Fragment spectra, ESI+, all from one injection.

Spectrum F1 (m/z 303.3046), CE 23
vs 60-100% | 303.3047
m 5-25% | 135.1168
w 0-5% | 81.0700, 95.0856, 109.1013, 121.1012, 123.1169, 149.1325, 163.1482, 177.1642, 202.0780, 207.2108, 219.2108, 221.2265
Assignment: Ion formula C22H39+; adduct and structure open. May be an in-source fragment. Elutes at 6.1 min.
Peaks: 81.0700 C6H9+; 95.0856 C7H11+; 109.1013 C8H13+ (loss of C14H26); 121.1012 C9H13+ (loss of C13H26); 123.1169 C9H15+ (loss of C13H24); 135.1168 C10H15+ (loss of C12H24); 149.1325 C11H17+ (loss of C11H22); 163.1482 C12H19+ (loss of C10H20); 177.1642 C13H21+ (loss of C9H18); 207.2108 C15H27+ (loss of C7H12); 219.2108 C16H27+ (loss of C6H12); 221.2265 C16H29+ (loss of C6H10); 303.3047 C22H39+ precursor

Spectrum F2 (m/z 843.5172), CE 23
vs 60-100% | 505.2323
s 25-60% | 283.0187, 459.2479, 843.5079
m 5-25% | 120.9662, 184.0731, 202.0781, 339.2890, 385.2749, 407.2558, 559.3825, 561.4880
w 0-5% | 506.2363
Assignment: C46H77NaO10P+; most likely C46H77O10P as [M+Na]+. No structure assigned. Likely class: Glycerophospholipids. Elutes at 6.2 min.
Peaks: 283.0187 C6H13NaO9P+; 339.2890 C21H39O3+; 459.2479 C21H41NaO7P+; 505.2323 C25H39NaO7P+; 561.4880 C36H65O4+; 843.5079 C46H77NaO10P+ precursor

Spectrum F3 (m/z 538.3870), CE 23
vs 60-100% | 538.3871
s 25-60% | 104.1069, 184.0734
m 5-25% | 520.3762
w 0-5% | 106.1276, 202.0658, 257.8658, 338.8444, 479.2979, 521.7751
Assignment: Level 3: LPC 19:0 | C27H56NO7P | [M+H]+. The spectrum gives chain length, not branching or attachment site. Elutes at 5.4 min.
Peaks: 104.1069 C5H14NO+; 184.0734 C5H15NO4P+; 520.3762 C27H55NO6P+ (loss of H2O); 538.3871 C27H57NO7P+ precursor

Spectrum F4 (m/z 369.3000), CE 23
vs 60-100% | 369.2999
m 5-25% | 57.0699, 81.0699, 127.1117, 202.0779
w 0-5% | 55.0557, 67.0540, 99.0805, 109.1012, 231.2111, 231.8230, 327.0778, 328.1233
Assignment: Ion formula C22H41O4+; adduct and structure open. Likely class: Fatty Acyls. May be an in-source fragment. Elutes at 5.8 min.
Peaks: 57.0699 C4H9+; 67.0540 C5H7+; 81.0699 C6H9+; 99.0805 C6H11O+; 109.1012 C8H13+; 127.1117 C8H15O+; 369.2999 C22H41O4+ precursor

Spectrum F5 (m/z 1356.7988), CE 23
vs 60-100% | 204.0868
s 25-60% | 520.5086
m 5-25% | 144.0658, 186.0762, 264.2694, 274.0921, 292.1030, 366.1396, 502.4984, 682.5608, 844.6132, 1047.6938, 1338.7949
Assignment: C65H118N3O26+; most likely C65H117N3O26 as [M+H]+. No structure assigned. Likely class: Sphingolipids. Elutes at 5.9 min.
Candidates for C65H117N3O26 [M+H]+, with the chance of each: 0.47 GM2 d18:1/16:0, CCCCCCCCCCCCCC=CC(O)C(COC1OC(CO)C(OC2OC(CO)C(OC3OC(CO)C(O)C(O)C3NC(C)=O)C(OC3(C(=O)O)CC(O)C(NC(C)=O)C(C(O)C(O)CO)O3)C2O)C(O)C1O)NC(=O)CCCCCCCCCCCCCCC; 0.04 GM2 d20:1/14:0, CCCCCCCCCCCCCCCC=CC(O)C(COC1OC(CO)C(OC2OC(CO)C(OC3OC(CO)C(O)C(O)C3NC(C)=O)C(OC3(C(=O)O)CC(O)C(NC(C)=O)C(C(O)C(O)CO)O3)C2O)C(O)C1O)NC(=O)CCCCCCCCCCCCC; 0.04 CCCCCCCCCCCCCC=CC(O)C(COC1OC(CO)C(OC2OC(CO)C(OC3OC(COC4(C(=O)O)CC(O)C(NC(C)=O)C(C(O)C(O)CO)O4)C(O)C(O)C3NC(C)=O)C(O)C2O)C(O)C1O)NC(=O)CCCCCCCCCCCCCCC; 0.45 other
Peaks: 144.0658 C6H10NO3+; 186.0762 C8H12NO4+; 204.0868 C8H14NO5+; 264.2694 C18H34N+; 274.0921 C11H16NO7+; 292.1030 C11H18NO8+; 366.1396 C14H24NO10+; 502.4984 C34H64NO+; 844.6132 C46H86NO12+; 1047.6938 C54H99N2O17+

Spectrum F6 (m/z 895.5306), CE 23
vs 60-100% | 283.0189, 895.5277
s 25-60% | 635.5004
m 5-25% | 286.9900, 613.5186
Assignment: C46H81NaO13P+; most likely C46H81O13P as [M+Na]+. No structure assigned. Likely class: Glycerophospholipids. Elutes at 6.5 min.
Peaks: 283.0189 C6H13NaO9P+; 613.5186 C40H69O4+; 895.5277 C46H81NaO13P+ precursor

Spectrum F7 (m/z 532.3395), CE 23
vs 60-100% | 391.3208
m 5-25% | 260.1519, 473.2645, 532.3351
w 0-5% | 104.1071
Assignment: lysophosphatidylethanolamine; LPE 22:3; C27H50NO7P; [M+H]+. The chain is known only by its carbons and double bonds. Elutes at 5.0 min.
Peaks: 391.3208 C25H43O3+ (loss of C2H8NO4P); 532.3351 C27H51NO7P+ precursor

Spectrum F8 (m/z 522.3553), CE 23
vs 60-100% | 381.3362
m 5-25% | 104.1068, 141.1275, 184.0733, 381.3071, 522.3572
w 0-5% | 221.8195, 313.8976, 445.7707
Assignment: Ion formula C26H53NO7P+; adduct and structure open. Likely class: Glycerophospholipids. Elutes at 5.3 min.
Peaks: 104.1068 C5H14NO+; 141.1275 C9H17O+; 184.0733 C5H15NO4P+; 381.3362 C24H45O3+ (loss of C2H8NO4P); 522.3572 C26H53NO7P+ precursor

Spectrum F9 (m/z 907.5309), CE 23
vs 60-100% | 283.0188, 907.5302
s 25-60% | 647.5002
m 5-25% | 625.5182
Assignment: C47H81NaO13P+; most likely C47H81O13P as [M+Na]+. No structure assigned. Likely class: Glycerophospholipids. Elutes at 6.4 min.
Peaks: 283.0188 C6H13NaO9P+; 907.5302 C47H81NaO13P+ precursor

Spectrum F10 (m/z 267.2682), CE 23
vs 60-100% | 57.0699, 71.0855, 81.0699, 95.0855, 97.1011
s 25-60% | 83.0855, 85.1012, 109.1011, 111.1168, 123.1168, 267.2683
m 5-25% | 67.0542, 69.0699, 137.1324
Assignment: Ion formula C18H35O+; adduct and structure open. Likely class: Fatty Acyls. Elutes at 5.6 min.
Peaks: 57.0699 C4H9+; 67.0542 C5H7+; 69.0699 C5H9+ (loss of C13H26O); 71.0855 C5H11+ (loss of C13H24O); 81.0699 C6H9+ (loss of C12H26O); 83.0855 C6H11+ (loss of C12H24O); 85.1012 C6H13+ (loss of C12H22O); 95.0855 C7H11+ (loss of C11H24O); 97.1011 C7H13+ (loss of C11H22O); 109.1011 C8H13+ (loss of C10H22O); 111.1168 C8H15+ (loss of C10H20O); 123.1168 C9H15+ (loss of C9H20O); 137.1324 C10H17+ (loss of C8H18O); 267.2683 C18H35O+ precursor

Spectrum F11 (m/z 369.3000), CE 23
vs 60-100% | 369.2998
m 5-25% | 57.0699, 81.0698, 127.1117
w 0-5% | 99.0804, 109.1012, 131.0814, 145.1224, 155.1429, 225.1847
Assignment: Ion formula C22H41O4+; adduct and structure open. Likely class: Fatty Acyls. Elutes at 5.1 min.
Peaks: 57.0699 C4H9+; 81.0698 C6H9+; 99.0804 C6H11O+; 109.1012 C8H13+; 127.1117 C8H15O+; 145.1224 C8H17O2+; 155.1429 C10H19O+; 225.1847 C14H25O2+ (loss of C8H16O2); 369.2998 C22H41O4+ precursor

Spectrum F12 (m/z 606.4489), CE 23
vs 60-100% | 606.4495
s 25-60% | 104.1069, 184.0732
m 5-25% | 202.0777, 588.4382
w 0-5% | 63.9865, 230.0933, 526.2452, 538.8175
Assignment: Level 3: LPC 24:1 | C32H64NO7P | [M+H]+. The chain is known only by its carbons and double bonds. Elutes at 6.0 min.
Peaks: 104.1069 C5H14NO+; 184.0732 C5H15NO4P+; 230.0933 C10H17NO3P+; 588.4382 C32H63NO6P+ (loss of H2O); 606.4495 C32H65NO7P+ precursor

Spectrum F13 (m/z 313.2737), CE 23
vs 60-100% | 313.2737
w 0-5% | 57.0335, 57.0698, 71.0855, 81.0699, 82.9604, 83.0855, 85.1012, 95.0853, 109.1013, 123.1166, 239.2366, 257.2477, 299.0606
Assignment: Ion formula C19H37O3+; adduct and structure open. Likely class: Glycerolipids. May be an in-source fragment. Elutes at 5.4 min.
Peaks: 57.0335 C3H5O+; 57.0698 C4H9+; 71.0855 C5H11+; 81.0699 C6H9+; 83.0855 C6H11+; 85.1012 C6H13+; 95.0853 C7H11+; 109.1013 C8H13+; 123.1166 C9H15+ (loss of C10H22O3); 239.2366 C16H31O+ (loss of C3H6O2); 257.2477 C16H33O2+ (loss of C3H4O); 313.2737 C19H37O3+ precursor

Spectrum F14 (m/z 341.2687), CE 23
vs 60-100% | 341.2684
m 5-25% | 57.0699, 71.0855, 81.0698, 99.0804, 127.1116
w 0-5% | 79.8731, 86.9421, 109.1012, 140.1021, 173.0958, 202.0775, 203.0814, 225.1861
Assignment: Ion formula C20H37O4+; adduct and structure open. Elutes at 6.2 min.
Peaks: 57.0699 C4H9+; 71.0855 C5H11+; 81.0698 C6H9+; 99.0804 C6H11O+; 109.1012 C8H13+; 127.1116 C8H15O+; 173.0958 C12H13O+ (loss of C8H24O3); 341.2684 C20H37O4+ precursor

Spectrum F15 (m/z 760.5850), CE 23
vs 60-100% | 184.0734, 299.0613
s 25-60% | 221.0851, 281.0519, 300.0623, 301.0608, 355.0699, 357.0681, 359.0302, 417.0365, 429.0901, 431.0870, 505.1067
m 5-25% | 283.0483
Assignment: [M+H]+ of PC 34:1, C42H82NO8P (rule-based lipid annotation). Sum composition; the individual chains are not resolved. Elutes at 5.3 min.
Peaks: 184.0734 C5H15NO4P+

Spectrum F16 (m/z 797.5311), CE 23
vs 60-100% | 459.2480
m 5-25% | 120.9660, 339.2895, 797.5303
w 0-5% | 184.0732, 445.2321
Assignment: Best ion formula, uncertain: C42H79NaO10P+. Elutes at 6.5 min.
Peaks: 339.2895 C21H39O3+; 445.2321 C20H39NaO7P+; 459.2480 C21H41NaO7P+; 797.5303 C42H79NaO10P+ precursor

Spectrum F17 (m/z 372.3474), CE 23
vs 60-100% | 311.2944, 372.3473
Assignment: Ion formula C22H46NO3+; adduct and structure open. Likely class: Fatty Acyls. Elutes at 5.4 min.
Peaks: 311.2944 C20H39O2+ (loss of C2H7NO); 372.3473 C22H46NO3+ precursor

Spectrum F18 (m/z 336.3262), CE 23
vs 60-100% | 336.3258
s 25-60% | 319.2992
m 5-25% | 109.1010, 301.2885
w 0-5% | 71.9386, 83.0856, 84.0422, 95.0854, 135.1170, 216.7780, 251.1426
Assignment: Ion formula C22H42NO+; adduct and structure open. Elutes at 5.1 min.
Peaks: 83.0856 C6H11+; 95.0854 C7H11+; 109.1010 C8H13+; 135.1170 C10H15+; 301.2885 C22H37+ (loss of H2O + NH3); 319.2992 C22H39O+ (loss of NH3); 336.3258 C22H42NO+ precursor

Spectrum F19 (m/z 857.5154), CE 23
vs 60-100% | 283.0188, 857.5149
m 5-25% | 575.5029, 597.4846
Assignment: C43H79NaO13P+; most likely C43H79O13P as [M+Na]+. No structure assigned. Likely class: Glycerophospholipids. Elutes at 6.3 min.
Peaks: 283.0188 C6H13NaO9P+; 575.5029 C37H67O4+; 857.5149 C43H79NaO13P+ precursor

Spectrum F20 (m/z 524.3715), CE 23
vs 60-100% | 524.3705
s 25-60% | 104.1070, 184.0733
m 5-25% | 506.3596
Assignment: [M+H]+ of LPC 18:0, C26H54NO7P (rule-based lipid annotation). Branching and the place of the chain on the backbone are not determined. Elutes at 5.1 min.
Peaks: 104.1070 C5H14NO+; 184.0733 C5H15NO4P+; 506.3596 C26H53NO6P+ (loss of H2O); 524.3705 C26H55NO7P+ precursor

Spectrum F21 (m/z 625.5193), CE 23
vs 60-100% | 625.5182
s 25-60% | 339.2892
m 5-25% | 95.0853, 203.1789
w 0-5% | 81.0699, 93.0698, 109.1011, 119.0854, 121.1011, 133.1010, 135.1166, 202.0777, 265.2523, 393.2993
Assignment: Ion formula C41H69O4+; adduct and structure open. Likely class: Glycerolipids. Elutes at 6.4 min.
Peaks: 81.0699 C6H9+; 93.0698 C7H9+; 95.0853 C7H11+; 109.1011 C8H13+; 119.0854 C9H11+; 121.1011 C9H13+; 133.1010 C10H13+; 135.1166 C10H15+; 203.1789 C15H23+; 265.2523 C18H33O+; 339.2892 C21H39O3+; 393.2993 C24H41O4+; 625.5182 C41H69O4+ precursor

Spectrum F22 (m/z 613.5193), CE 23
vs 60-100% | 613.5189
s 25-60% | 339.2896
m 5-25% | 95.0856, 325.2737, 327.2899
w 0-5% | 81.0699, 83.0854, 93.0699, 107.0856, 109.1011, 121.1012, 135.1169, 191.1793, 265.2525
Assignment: Best ion formula, uncertain: C40H69O4+. Elutes at 6.5 min.
Peaks: 81.0699 C6H9+; 83.0854 C6H11+; 93.0699 C7H9+; 95.0856 C7H11+; 107.0856 C8H11+; 109.1011 C8H13+; 121.1012 C9H13+; 135.1169 C10H15+; 191.1793 C14H23+; 265.2525 C18H33O+; 325.2737 C20H37O3+; 327.2899 C20H39O3+; 339.2896 C21H39O3+; 613.5189 C40H69O4+ precursor

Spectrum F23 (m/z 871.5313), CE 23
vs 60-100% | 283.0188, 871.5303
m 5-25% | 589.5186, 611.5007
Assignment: C44H81NaO13P+; most likely C44H81O13P as [M+Na]+. No structure assigned. Likely class: Glycerophospholipids. Elutes at 6.5 min.
Peaks: 283.0188 C6H13NaO9P+; 589.5186 C38H69O4+; 871.5303 C44H81NaO13P+ precursor

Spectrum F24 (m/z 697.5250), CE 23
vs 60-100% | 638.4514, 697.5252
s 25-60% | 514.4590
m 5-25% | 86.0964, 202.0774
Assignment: [M+Na]+ of SM 32:1;O2, C37H75N2O6P. Elutes at 6.4 min.
Peaks: 86.0964 C5H12N+; 514.4590 C32H61NNaO2+ (loss of C5H14NO4P); 638.4514 C34H66NNaO6P+ (loss of C3H9N); 697.5252 C37H75N2NaO6P+ precursor

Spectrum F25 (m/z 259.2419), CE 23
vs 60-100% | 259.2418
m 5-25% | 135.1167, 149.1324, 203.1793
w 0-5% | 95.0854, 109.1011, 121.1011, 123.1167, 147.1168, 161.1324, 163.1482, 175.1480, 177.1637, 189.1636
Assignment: Ion formula C19H31+; adduct and structure open. Elutes at 5.0 min.
Peaks: 95.0854 C7H11+ (loss of C12H20); 109.1011 C8H13+ (loss of C11H18); 121.1011 C9H13+ (loss of C10H18); 123.1167 C9H15+ (loss of C10H16); 135.1167 C10H15+ (loss of C9H16); 147.1168 C11H15+ (loss of C8H16); 149.1324 C11H17+ (loss of C8H14); 161.1324 C12H17+ (loss of C7H14); 163.1482 C12H19+ (loss of C7H12); 175.1480 C13H19+ (loss of C6H12); 177.1637 C13H21+ (loss of C6H10); 189.1636 C14H21+ (loss of C5H10); 203.1793 C15H23+ (loss of C4H8); 259.2418 C19H31+ precursor

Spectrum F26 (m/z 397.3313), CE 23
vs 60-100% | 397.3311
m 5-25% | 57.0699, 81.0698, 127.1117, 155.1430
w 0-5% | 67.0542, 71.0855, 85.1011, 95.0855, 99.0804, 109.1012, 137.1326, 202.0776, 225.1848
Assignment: Ion formula C24H45O4+; adduct and structure open. Likely class: Fatty Acyls. Elutes at 6.2 min.
Peaks: 57.0699 C4H9+; 67.0542 C5H7+; 71.0855 C5H11+; 81.0698 C6H9+; 85.1011 C6H13+; 95.0855 C7H11+; 99.0804 C6H11O+; 109.1012 C8H13+; 127.1117 C8H15O+; 137.1326 C10H17+; 155.1430 C10H19O+; 225.1848 C14H25O2+ (loss of C10H20O2); 397.3311 C24H45O4+ precursor

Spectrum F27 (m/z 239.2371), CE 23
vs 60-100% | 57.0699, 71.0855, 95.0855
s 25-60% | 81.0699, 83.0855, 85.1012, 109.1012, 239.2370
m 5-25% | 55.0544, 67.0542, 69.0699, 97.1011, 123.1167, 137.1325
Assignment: Ion formula C16H31O+; adduct and structure open. May be an in-source fragment. Elutes at 5.1 min.
Peaks: 55.0544 C4H7+ (loss of C12H24O); 57.0699 C4H9+ (loss of C12H22O); 67.0542 C5H7+ (loss of C11H24O); 69.0699 C5H9+ (loss of C11H22O); 71.0855 C5H11+ (loss of C11H20O); 81.0699 C6H9+ (loss of C10H22O); 83.0855 C6H11+ (loss of C10H20O); 85.1012 C6H13+ (loss of C10H18O); 95.0855 C7H11+ (loss of C9H20O); 97.1011 C7H13+ (loss of C9H18O); 109.1012 C8H13+ (loss of C8H18O); 123.1167 C9H15+ (loss of C7H16O); 137.1325 C10H17+ (loss of C6H14O); 239.2370 C16H31O+ precursor

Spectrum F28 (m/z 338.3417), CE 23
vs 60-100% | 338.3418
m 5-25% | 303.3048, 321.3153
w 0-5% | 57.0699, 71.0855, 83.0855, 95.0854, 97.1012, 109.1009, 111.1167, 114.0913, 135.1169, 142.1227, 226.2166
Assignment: Ion formula C22H44NO+; adduct and structure open. Likely class: Fatty Acyls. Elutes at 6.1 min.
Peaks: 57.0699 C4H9+; 71.0855 C5H11+; 83.0855 C6H11+; 95.0854 C7H11+; 97.1012 C7H13+; 109.1009 C8H13+; 111.1167 C8H15+; 114.0913 C6H12NO+; 135.1169 C10H15+; 142.1227 C8H16NO+ (loss of C14H28); 226.2166 C14H28NO+ (loss of C8H16); 303.3048 C22H39+ (loss of H2O + NH3); 321.3153 C22H41O+ (loss of NH3); 338.3418 C22H44NO+ precursor

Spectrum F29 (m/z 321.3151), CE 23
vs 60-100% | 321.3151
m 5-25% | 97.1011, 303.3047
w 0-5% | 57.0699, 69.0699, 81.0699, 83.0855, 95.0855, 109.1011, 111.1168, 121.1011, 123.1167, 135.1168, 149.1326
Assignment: Ion formula C22H41O+; adduct and structure open. Likely class: Fatty Acyls. Elutes at 6.0 min.
Peaks: 57.0699 C4H9+; 69.0699 C5H9+; 81.0699 C6H9+; 83.0855 C6H11+; 95.0855 C7H11+; 97.1011 C7H13+; 109.1011 C8H13+; 111.1168 C8H15+; 121.1011 C9H13+; 123.1167 C9H15+ (loss of C13H26O); 135.1168 C10H15+ (loss of C12H26O); 149.1326 C11H17+ (loss of C11H24O); 303.3047 C22H39+ (loss of H2O); 321.3151 C22H41O+ precursor

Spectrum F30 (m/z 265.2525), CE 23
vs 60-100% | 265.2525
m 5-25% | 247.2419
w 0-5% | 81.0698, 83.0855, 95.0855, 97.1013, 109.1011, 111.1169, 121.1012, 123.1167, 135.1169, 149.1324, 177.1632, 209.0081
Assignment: Ion formula C18H33O+; adduct and structure open. Likely class: Fatty Acyls. Elutes at 5.2 min.
Peaks: 81.0698 C6H9+ (loss of C12H24O); 83.0855 C6H11+ (loss of C12H22O); 95.0855 C7H11+ (loss of C11H22O); 97.1013 C7H13+ (loss of C11H20O); 109.1011 C8H13+ (loss of C10H20O); 111.1169 C8H15+ (loss of C10H18O); 121.1012 C9H13+ (loss of C9H20O); 123.1167 C9H15+ (loss of C9H18O); 135.1169 C10H15+ (loss of C8H18O); 149.1324 C11H17+ (loss of C7H16O); 177.1632 C13H21+ (loss of C5H12O); 247.2419 C18H31+ (loss of H2O); 265.2525 C18H33O+ precursor

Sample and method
Organism or sample type: Homo sapiens
Mass spectrometer: Thermo Orbitrap Exploris 240
Treatment: HCMV infection (TB40/E-GFP)
Time: 72 hours post infection
Strain: HFF-hTERT fibroblasts
Material: cultured fibroblast cells
Sample: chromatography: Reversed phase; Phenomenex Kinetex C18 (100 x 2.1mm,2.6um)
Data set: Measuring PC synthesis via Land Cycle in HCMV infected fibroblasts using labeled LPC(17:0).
